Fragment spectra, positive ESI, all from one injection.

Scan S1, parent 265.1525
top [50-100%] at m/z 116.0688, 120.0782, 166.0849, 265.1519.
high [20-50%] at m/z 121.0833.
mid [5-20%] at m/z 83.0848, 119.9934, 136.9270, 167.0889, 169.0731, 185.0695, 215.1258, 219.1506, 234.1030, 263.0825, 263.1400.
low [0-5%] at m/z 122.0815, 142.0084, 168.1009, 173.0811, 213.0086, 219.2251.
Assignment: C14H21N2O3+; most likely C14H20N2O3 as [M+H]+. No structure assigned. Class: Carboxylic acids and derivatives. Retention 152 s.
Candidates for C14H20N2O3 [M+H]+, with the chance of each: Valylphenylalanine, CC(C)C(N)C(=O)NC(Cc1ccccc1)C(=O)O (30%); none of these (70%)
Peaks: 265.1519 C14H21N2O3+ (precursor); 185.0695 C11H9N2O+ (loss of C3H12O2); 168.1009 C9H14NO2+ (loss of C5H7NO); 166.0849 C9H12NO2+ (loss of C5H9NO); 116.0688 C5H10NO2+ (loss of C9H11NO); 83.0848 C6H11+ (loss of C8H10N2O3)

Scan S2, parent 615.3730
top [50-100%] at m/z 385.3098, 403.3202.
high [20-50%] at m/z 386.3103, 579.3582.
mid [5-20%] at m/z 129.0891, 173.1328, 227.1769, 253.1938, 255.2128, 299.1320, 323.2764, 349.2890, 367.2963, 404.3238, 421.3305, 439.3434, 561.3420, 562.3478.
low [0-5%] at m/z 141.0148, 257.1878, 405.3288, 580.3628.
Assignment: C32H55O11+; most likely C32H54O11 as [M+H]+. No structure assigned. Retention 259 s.
Peaks: 561.3420 C32H49O8+ (loss of 3 H2O); 439.3434 C26H47O5+ (loss of C6H8O6); 421.3305 C26H45O4+ (loss of C6H10O7); 403.3202 C26H43O3+; 385.3098 C26H41O2+; 299.1320 C11H23O9+; 257.1878 C18H25O+; 253.1938 C19H25+; 227.1769 C17H23+; 173.1328 C13H17+; 129.0891 C7H13O2+

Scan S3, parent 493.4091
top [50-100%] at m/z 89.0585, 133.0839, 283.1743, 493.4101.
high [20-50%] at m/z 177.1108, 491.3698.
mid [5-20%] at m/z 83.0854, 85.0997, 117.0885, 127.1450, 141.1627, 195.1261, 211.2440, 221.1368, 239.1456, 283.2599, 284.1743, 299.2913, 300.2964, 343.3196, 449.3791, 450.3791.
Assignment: C27H57O7+; most likely C27H56O7 as [M+H]+. No structure assigned. Class: Organooxygen compounds. Retention 457 s.
Candidates for C27H56O7 [M+H]+, with the chance of each: CCCCCCCCCCCCCCCOCCOCCOCCOCCOCCOCCO (45%); CC(C)CCCC(C)CCCC(C)CCOCCOCCOCCOCCOCCOCCO (4%); none of these (51%)
Peaks: 493.4101 C27H57O7+ (precursor); 449.3791 C25H53O6+ (loss of C2H4O); 343.3196 C21H43O3+ (loss of C6H14O4); 299.2913 C19H39O2+ (loss of C8H18O5); 283.1743 C12H27O7+; 239.1456 C10H23O6+; 141.1627 C10H21+; 85.0997 C6H13+; 83.0854 C6H11+

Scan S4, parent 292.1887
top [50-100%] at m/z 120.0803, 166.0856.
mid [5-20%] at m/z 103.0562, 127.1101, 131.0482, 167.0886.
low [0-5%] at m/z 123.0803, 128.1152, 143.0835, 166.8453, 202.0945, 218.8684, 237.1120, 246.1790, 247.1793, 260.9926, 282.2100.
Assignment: [M+H]+ of Phe-C8:0 (C17H25NO3); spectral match. CCCCCCCC(=O)NC(Cc1ccccc1)C(=O)O. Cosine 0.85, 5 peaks. Retention 308 s.
Peaks: 166.0856 C9H12NO2+ (piece *NC(Cc1ccccc1)C(=O)O); 131.0482 C9H7O+ (loss of C8H19NO2); 127.1101 C8H15O+ (piece *C(=O)CCCCCCC); 120.0803 C8H10N+ phenylalanine immonium

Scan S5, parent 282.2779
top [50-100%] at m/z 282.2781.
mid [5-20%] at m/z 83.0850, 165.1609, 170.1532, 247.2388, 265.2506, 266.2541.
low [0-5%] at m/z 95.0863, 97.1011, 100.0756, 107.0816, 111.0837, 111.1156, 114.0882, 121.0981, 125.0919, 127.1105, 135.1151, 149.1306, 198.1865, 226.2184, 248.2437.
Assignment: The ion is C18H36NO+. Retention 434 s.
Peaks: 282.2781 C18H36NO+ (precursor); 265.2506 C18H33O+ (loss of NH3); 247.2388 C18H31+ (loss of H2O + NH3); 170.1532 C10H20NO+ (loss of C8H16); 149.1306 C11H17+ (loss of C7H19NO); 135.1151 C10H15+ (loss of C8H21NO); 127.1105 C8H15O+ (loss of C10H21N); 111.1156 C8H15+ (loss of C10H21NO); 100.0756 C5H10NO+ (loss of C13H26); 97.1011 C7H13+ (loss of C11H23NO); 95.0863 C7H11+ (loss of C11H25NO); 83.0850 C6H11+ (loss of C12H25NO)

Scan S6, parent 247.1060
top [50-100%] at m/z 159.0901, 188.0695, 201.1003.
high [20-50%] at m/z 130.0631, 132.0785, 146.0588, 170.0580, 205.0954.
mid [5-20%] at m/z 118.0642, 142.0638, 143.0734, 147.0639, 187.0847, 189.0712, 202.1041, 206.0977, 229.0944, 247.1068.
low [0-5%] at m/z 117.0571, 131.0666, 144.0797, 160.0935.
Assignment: Level 2: N-Acetyltryptophan | C13H14N2O3 | [M+H]+ | CC(=O)NC(Cc1c[nH]c2ccccc12)C(=O)O. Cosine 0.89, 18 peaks. Retention 182 s.
Peaks: 247.1068 C13H15N2O3+ (precursor); 229.0944 C13H13N2O2+ (loss of H2O); 205.0954 C11H13N2O2+ (loss of C2H2O); 201.1003 C12H13N2O+ (loss of CH2O2); 188.0695 C11H10NO2+ (piece *C(Cc1c[nH]c2ccccc12)C(=O)O); 187.0847 C11H11N2O+ (loss of C2H4O2); 170.0580 C11H8NO+ (loss of C2H7NO2); 159.0901 C10H11N2+ tryptophan immonium; 146.0588 C9H8NO+ (loss of C4H7NO2); 144.0797 C10H10N+ (loss of C3H5NO3); 142.0638 C10H8N+ (loss of C3H7NO3); 132.0785 C9H10N+ (piece *Cc1c[nH]c2ccccc12); 130.0631 C9H8N+ indolylmethyl (quinolinium); 118.0642 C8H8N+ (piece *c1c[nH]c2ccccc12)

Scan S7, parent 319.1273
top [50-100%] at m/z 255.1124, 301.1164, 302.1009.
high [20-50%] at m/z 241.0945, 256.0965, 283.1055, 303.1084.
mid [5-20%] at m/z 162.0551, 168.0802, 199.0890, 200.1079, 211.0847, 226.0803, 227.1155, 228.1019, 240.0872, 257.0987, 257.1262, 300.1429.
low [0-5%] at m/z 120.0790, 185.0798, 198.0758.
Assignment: The ion is C16H19N2O5+. Retention 196 s.
Candidates for C16H18N2O5 [M+H]+, with the chance of each: C=CC1=C(C)C(=O)NC1(O)C=C1NC(=O)C(CCC(=O)O)=C1C (18%); C=CC1=C(C)C(O)(C=C2NC(=O)C(CCC(=O)O)=C2C)NC1=O (7%); C=CC1=C(C)C(=O)NC1=CC1(O)NC(=O)C(CCC(=O)O)=C1C (6%); C=CC1=C(C)C(=CC2(O)NC(=O)C(CCC(=O)O)=C2C)NC1=O (4%); none of these (65%)
Peaks: 302.1009 C16H16NO5+ (loss of NH3); 301.1164 C16H17N2O4+ (loss of H2O); 283.1055 C16H15N2O3+ (loss of 2 H2O); 257.1262 C15H17N2O2+ (loss of CH2O3); 256.0965 C15H14NO3+ (loss of CH5NO2); 255.1124 C15H15N2O2+ (loss of CH2O2 + H2O); 241.0945 C14H13N2O2+ (loss of C2H6O3); 240.0872 C11H14NO5+ (loss of C5H5N); 228.1019 C14H14NO2+ (loss of C2H5NO3); 227.1155 C14H15N2O+ (loss of C2H4O4); 211.0847 C13H11N2O+ (loss of C3H8O4); 198.0758 C9H12NO4+ (loss of C7H7NO); 185.0798 C9H13O4+ (loss of C7H6N2O); 168.0802 C12H10N+ (loss of C4H9NO5); 162.0551 C9H8NO2+ (loss of C7H11NO3); 120.0790 C8H10N+ (loss of C8H9NO5)

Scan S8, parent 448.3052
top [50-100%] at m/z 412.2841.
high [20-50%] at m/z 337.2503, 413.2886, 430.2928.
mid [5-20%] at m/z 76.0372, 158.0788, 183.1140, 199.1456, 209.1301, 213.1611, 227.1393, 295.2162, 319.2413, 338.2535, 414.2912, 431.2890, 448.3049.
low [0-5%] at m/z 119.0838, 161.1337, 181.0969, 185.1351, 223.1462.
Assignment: The ion is C26H42NO5+. Class: Steroids and steroid derivatives. Retention 260 s.
Peaks: 448.3049 C26H42NO5+ (precursor); 430.2928 C26H40NO4+ (loss of H2O); 412.2841 C26H38NO3+ (loss of 2 H2O); 337.2503 C24H33O+ (loss of C2H9NO4); 319.2413 C24H31+ (loss of C2H11NO5); 223.1462 C17H19+; 213.1611 C16H21+; 209.1301 C16H17+; 199.1456 C15H19+; 183.1140 C14H15+; 158.0788 C7H12NO3+; 119.0838 C9H11+

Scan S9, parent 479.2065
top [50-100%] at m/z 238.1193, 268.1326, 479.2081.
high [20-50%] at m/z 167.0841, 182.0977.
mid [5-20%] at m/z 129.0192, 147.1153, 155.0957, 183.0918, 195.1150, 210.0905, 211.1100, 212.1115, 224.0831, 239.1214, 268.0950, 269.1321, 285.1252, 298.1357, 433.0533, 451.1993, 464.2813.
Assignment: C28H32ClN2O3+; most likely C28H31ClN2O3 as [M+H]+. No structure assigned. Class: Benzene and substituted derivatives. Retention 257 s.
Peaks: 479.2081 C28H32ClN2O3+ (precursor); 298.1357 C19H21ClN+ (loss of C9H11NO3); 269.1321 C21H17+; 268.1326 C17H18NO2+; 268.0950 C16H14NO3+; 224.0831 C12H15ClNO+; 210.0905 C14H12NO+; 167.0841 C13H11+; 147.1153 C11H15+; 129.0192 C5H6ClN2+

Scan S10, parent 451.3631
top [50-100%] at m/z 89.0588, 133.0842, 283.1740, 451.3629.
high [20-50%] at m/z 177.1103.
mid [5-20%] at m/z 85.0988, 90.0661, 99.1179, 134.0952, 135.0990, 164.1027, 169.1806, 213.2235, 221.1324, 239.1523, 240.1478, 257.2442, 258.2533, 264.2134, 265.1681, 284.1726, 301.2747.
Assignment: The ion is C24H51O7+. Class: Organooxygen compounds. Retention 399 s.
Peaks: 451.3629 C24H51O7+ (precursor); 301.2747 C18H37O3+ (loss of C6H14O4); 283.1740 C12H27O7+ (loss of C12H24); 257.2442 C16H33O2+ (loss of C8H18O5)

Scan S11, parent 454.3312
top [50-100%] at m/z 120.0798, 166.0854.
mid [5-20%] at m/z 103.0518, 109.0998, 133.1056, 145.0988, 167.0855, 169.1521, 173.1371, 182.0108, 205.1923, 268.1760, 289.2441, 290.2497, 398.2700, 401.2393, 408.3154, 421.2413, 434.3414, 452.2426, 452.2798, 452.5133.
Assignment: C29H44NO3+; most likely C29H43NO3 as [M+H]+. No structure assigned. Retention 447 s.
Peaks: 398.2700 C25H36NO3+ (loss of C4H8); 205.1923 C15H25+; 167.0855 C13H11+; 166.0854 C9H12NO2+; 120.0798 C8H10N+; 109.0998 C8H13+

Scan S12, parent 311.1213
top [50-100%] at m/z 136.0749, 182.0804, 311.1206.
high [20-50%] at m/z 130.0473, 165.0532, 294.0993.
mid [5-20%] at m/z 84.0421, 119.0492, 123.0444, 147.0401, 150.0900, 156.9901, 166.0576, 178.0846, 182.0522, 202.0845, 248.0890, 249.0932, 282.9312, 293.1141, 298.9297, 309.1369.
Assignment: Tentative: Glutamyltyrosine (C14H18N2O6, [M+H]+), NC(CCC(=O)NC(Cc1ccc(O)cc1)C(=O)O)C(=O)O, or a close isomer. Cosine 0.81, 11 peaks. Retention 95 s.
Peaks: 311.1206 C14H19N2O6+ (precursor); 248.0890 C13H14NO4+ (loss of CH5NO2); 202.0845 C12H12NO2+ (loss of C2H7NO4); 182.0804 C9H12NO3+ (loss of C5H7NO3); 165.0532 C9H9O3+ (loss of C5H10N2O3); 147.0401 C4H7N2O4+ (loss of C10H12O2); 136.0749 C8H10NO+ (loss of C6H9NO5); 123.0444 C7H7O2+ (loss of C7H12N2O4); 119.0492 C8H7O+ (loss of C6H12N2O5)

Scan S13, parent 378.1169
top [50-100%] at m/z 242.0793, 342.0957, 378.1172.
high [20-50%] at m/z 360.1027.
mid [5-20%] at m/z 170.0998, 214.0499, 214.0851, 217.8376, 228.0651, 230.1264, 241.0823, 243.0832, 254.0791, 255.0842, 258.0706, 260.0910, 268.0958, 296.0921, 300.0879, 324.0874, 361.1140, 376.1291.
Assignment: C18H20NO8+; most likely C18H19NO8 as [M+H]+. No structure assigned. Retention 145 s.
Peaks: 378.1172 C18H20NO8+ (precursor); 360.1027 C18H18NO7+ (loss of H2O); 342.0957 C18H16NO6+ (loss of 2 H2O); 324.0874 C18H14NO5+ (loss of 3 H2O); 300.0879 C16H14NO5+ (loss of C2H6O3); 296.0921 C17H14NO4+ (loss of CH6O4); 268.0958 C16H14NO3+ (loss of C2H6O5); 260.0910 C14H14NO4+ (loss of C4H6O4); 255.0842 C12H15O6+ (loss of C6H5NO2); 254.0791 C15H12NO3+ (loss of C3H8O5); 242.0793 C14H12NO3+ (loss of C4H8O5); 241.0823 C15H13O3+ (loss of C3H7NO5); 228.0651 C13H10NO3+ (loss of C5H10O5); 214.0851 C13H12NO2+ (loss of C5H8O6); 214.0499 C12H8NO3+ (loss of C6H12O5)

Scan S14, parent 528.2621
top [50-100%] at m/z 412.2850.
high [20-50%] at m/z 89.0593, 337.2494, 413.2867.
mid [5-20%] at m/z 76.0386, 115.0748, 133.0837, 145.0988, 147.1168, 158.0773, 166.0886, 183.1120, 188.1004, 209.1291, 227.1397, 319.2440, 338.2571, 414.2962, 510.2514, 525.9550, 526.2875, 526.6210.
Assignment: The ion is C26H42NO8S+. Retention 234 s.
Peaks: 510.2514 C26H40NO7S+ (loss of H2O); 412.2850 C23H42NO3S+ (loss of C3O5); 337.2494 C24H33O+ (loss of C2H9NO7S); 227.1397 C16H19O+; 166.0886 C6H16NO2S+; 147.1168 C11H15+; 133.0837 C6H13O3+; 115.0748 C6H11O2+; 89.0593 C4H9O2+; 76.0386 C2H6NO2+

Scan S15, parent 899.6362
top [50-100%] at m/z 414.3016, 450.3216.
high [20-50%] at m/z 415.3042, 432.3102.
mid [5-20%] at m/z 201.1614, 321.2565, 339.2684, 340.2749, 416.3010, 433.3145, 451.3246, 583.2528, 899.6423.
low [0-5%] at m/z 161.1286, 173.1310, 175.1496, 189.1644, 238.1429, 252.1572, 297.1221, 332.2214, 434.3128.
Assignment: The ion is C52H87N2O10+. Retention 290 s.
Peaks: 432.3102 C26H42NO4+; 339.2684 C24H35O+; 321.2565 C24H33+; 201.1614 C15H21+

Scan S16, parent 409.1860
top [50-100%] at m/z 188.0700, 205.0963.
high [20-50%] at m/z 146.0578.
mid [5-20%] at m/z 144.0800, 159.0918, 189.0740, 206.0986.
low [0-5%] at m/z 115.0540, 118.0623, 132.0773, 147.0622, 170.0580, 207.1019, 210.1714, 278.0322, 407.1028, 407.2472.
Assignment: The ion is C22H25N4O4+. Retention 123 s.
Peaks: 205.0963 C11H13N2O2+; 188.0700 C11H10NO2+; 159.0918 C10H11N2+; 144.0800 C10H10N+

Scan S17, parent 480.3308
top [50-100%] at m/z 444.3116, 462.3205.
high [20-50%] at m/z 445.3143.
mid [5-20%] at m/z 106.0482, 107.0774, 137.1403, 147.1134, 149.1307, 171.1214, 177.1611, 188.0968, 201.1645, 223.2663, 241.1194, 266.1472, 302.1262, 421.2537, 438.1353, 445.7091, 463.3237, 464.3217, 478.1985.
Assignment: C27H46NO6+; most likely C27H45NO6 as [M+H]+. No structure assigned. Retention 281 s.
Candidates for C27H45NO6 [M+H]+, with the chance of each: CC1CCC2N(C1)CC1C(C(O)CC3(O)C4CC(O)C5CC(O)CCC5(C)C4CC13O)C2(C)O (31%); none of these (69%)
Peaks: 462.3205 C27H44NO5+ (loss of H2O); 444.3116 C27H42NO4+ (loss of 2 H2O); 421.2537 C24H37O6+ (loss of C3H9N); 241.1194 C16H17O2+; 201.1645 C15H21+; 177.1611 C13H21+; 149.1307 C11H17+; 106.0482 C3H8NO3+

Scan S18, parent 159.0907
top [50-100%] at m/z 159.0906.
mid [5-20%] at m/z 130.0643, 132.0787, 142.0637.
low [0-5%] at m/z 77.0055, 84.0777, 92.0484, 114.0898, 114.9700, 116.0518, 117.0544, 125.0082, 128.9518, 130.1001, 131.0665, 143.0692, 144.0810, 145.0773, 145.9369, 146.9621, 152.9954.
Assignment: C10H11N2+; most likely C10H10N2 as [M+H]+. No structure assigned. Retention 123 s.
Candidates for C10H10N2 [M+H]+, with the chance of each: 1,5-Naphthalenediamine, Nc1cccc2c(N)cccc12 (24%); 3H-3-benzazepin-7-amine, Nc1ccc2c(c1)C=CNC=C2 (3%); none of these (73%)
Peaks: 159.0906 C10H11N2+ (precursor); 142.0637 C10H8N+ (loss of NH3); 132.0787 C9H10N+ (loss of HCN); 130.0643 C9H8N+ (loss of CH3N); 92.0484 C6H6N+ (loss of C4H5N)

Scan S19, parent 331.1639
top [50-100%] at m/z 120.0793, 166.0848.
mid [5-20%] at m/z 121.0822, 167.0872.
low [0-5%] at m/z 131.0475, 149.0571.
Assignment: The ion is C18H23N2O4+. Retention 56 s.
Peaks: 166.0848 C9H12NO2+ (loss of C9H11NO2); 120.0793 C8H10N+

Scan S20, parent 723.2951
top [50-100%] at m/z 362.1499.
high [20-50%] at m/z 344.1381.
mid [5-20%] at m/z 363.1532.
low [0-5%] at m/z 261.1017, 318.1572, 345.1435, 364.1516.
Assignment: The ion is C36H41F2N6O8+. Class: Quinolines and derivatives. Retention 168 s.

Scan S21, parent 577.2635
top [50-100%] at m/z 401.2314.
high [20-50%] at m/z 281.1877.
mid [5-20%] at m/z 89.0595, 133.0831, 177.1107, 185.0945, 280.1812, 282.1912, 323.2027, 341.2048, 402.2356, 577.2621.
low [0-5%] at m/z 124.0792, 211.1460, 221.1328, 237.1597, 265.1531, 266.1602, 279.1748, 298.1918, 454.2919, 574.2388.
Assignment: The ion is C30H41O11+. Retention 252 s.
Peaks: 577.2621 C30H41O11+ (precursor); 401.2314 C24H33O5+ (loss of C6H8O6); 323.2027 C15H31O7+; 281.1877 C20H25O+; 185.0945 C13H13O+; 177.1107 C8H17O4+; 89.0595 C4H9O2+

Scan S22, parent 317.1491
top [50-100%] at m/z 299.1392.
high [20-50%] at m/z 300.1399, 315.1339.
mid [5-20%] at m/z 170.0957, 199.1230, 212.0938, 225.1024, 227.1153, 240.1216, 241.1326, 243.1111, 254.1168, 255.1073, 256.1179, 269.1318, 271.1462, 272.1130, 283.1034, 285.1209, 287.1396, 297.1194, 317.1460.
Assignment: C17H21N2O4+; most likely C17H20N2O4 as [M+H]+. No structure assigned. Retention 237 s.
Peaks: 317.1460 C17H21N2O4+ (precursor); 299.1392 C17H19N2O3+ (loss of H2O); 287.1396 C16H19N2O3+ (loss of CH2O); 285.1209 C16H17N2O3+ (loss of CH4O); 254.1168 C16H16NO2+ (loss of CH5NO2); 243.1111 C14H15N2O2+ (loss of C3H6O2); 241.1326 C15H17N2O+ (loss of C2H4O3); 240.1216 C12H18NO4+ (loss of C5H3N); 227.1153 C14H15N2O+ (loss of C3H6O3); 225.1024 C14H13N2O+ (loss of C3H8O3); 199.1230 C13H15N2+ (loss of C4H6O4); 170.0957 C12H12N+ (loss of C5H9NO4)

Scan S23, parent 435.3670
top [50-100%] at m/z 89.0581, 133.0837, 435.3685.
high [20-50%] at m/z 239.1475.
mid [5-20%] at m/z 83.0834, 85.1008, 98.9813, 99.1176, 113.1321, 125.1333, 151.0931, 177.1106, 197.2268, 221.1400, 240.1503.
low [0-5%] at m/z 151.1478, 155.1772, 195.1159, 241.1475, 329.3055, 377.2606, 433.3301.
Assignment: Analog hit: Laureth-5 | CCCCCCCCCCCCOCCOCCOCCOCCOCCO | [M+H]+ | delta +28.0313 | +C2H4. 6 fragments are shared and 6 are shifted. Ion C24H51O6+, neutral C24H50O6. Treat the relationship as a lead only. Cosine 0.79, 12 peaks. Retention 439 s.
Peaks: 239.1475 C10H23O6+ (loss of C14H28); 197.2268 C14H29+; 155.1772 C11H23+; 125.1333 C9H17+; 113.1321 C8H17+; 99.1176 C7H15+; 85.1008 C6H13+

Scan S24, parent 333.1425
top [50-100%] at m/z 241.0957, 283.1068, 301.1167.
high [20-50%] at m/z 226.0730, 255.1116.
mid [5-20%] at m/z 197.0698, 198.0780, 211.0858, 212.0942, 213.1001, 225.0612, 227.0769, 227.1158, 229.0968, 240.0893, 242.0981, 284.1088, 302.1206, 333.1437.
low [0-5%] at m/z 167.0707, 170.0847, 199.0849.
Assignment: C17H21N2O5+; most likely C17H20N2O5 as [M+H]+. No structure assigned. Retention 212 s.
Peaks: 333.1437 C17H21N2O5+ (precursor); 301.1167 C16H17N2O4+ (loss of CH4O); 283.1068 C16H15N2O3+ (loss of CH6O2); 255.1116 C15H15N2O2+ (loss of C2H6O3); 241.0957 C14H13N2O2+ (loss of C3H8O3); 229.0968 C13H13N2O2+ (loss of C4H8O3); 227.1158 C14H15N2O+ (loss of C3H6O4); 213.1001 C13H13N2O+ (loss of C4H8O4); 211.0858 C13H11N2O+ (loss of C4H10O4); 197.0698 C12H9N2O+ (loss of C5H12O4); 167.0707 C9H11O3+ (loss of C8H10N2O2)

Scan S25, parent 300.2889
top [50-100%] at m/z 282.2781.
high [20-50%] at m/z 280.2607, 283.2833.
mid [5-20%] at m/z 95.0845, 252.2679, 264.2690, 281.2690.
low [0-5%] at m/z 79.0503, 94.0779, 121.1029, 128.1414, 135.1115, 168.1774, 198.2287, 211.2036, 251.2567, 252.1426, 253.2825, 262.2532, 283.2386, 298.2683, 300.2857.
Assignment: C18H37NO2, [M+H]+: SPB 18:1;O2 or an isomer (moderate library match). Only the carbons, unsaturation and extra oxygens of the chain are known. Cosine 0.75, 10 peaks. Retention 347 s.
Peaks: 300.2857 C18H38NO2+ (precursor); 282.2781 C18H36NO+ (loss of H2O); 264.2690 C18H34N+ (loss of 2 H2O); 252.2679 C17H34N+ (loss of CH4O2); 211.2036 C14H27O+ (loss of C4H11NO); 95.0845 C7H11+

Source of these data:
Species: Homo sapiens
MS platform: maXis impact HD
Run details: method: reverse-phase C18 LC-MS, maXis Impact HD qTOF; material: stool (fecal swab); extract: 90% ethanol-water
Study: American Gut Phase 1 - Metabolomics
